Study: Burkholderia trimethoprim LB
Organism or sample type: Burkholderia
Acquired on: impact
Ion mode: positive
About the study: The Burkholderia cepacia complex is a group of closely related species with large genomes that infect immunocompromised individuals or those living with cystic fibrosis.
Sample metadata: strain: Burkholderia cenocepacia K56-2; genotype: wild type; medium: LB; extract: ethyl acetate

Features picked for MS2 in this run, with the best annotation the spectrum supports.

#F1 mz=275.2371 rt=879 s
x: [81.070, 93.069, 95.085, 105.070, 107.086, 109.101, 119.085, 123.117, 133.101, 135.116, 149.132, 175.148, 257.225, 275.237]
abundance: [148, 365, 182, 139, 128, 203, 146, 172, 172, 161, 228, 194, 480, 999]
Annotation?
The ion is C19H31O+. Estimated probability 1.00.
Peaks:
81.070 C6H9+
93.069 C7H9+
95.085 C7H11+
105.070 C8H9+
107.086 C8H11+
109.101 C8H13+
119.085 C9H11+
123.117 C9H15+
133.101 C10H13+
135.116 C10H15+
149.132 C11H17+
175.148 C13H19+
257.225 C19H29+ (loss of H2O)
275.237 C19H31O+ (precursor)

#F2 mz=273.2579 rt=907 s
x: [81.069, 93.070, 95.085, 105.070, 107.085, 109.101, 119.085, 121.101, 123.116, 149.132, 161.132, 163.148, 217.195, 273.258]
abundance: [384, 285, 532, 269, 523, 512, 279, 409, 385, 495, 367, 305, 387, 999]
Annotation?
The ion is C20H33+. Estimated probability 1.00.
Peaks:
81.069 C6H9+
93.070 C7H9+
95.085 C7H11+
105.070 C8H9+
107.085 C8H11+
109.101 C8H13+
119.085 C9H11+
121.101 C9H13+
123.116 C9H15+
149.132 C11H17+
161.132 C12H17+
163.148 C12H19+
217.195 C16H25+ (loss of C4H8)
273.258 C20H33+ (precursor)

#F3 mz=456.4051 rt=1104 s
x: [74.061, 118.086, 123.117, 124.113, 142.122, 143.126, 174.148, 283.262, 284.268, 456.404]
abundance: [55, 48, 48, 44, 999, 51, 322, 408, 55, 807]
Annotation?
Ion formula probably C27H54NO4+. Estimated probability 0.62.
Peaks:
118.086 C5H12NO2+
123.117 C9H15+
124.113 C8H14N+
142.122 C8H16NO+
174.148 C9H20NO2+
283.262 C18H35O2+
456.404 C27H54NO4+ (precursor)

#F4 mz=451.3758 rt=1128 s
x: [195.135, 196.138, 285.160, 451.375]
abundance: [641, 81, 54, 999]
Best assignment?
The ion is C26H52NaO4+. Class: Prenol lipids. Estimated probability 0.96.
Peaks:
195.135 C10H20NaO2+
451.375 C26H52NaO4+ (precursor)

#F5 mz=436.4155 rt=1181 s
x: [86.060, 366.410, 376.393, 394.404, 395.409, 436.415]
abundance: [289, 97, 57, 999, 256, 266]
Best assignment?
The ion is C28H54NO2+. This ion alone may not settle the call. Estimated probability 0.92.
Peaks:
86.060 C4H8NO+
376.393 C26H50N+ (loss of C2H4O2)
394.404 C26H52NO+ (loss of C2H2O)
436.415 C28H54NO2+ (precursor)
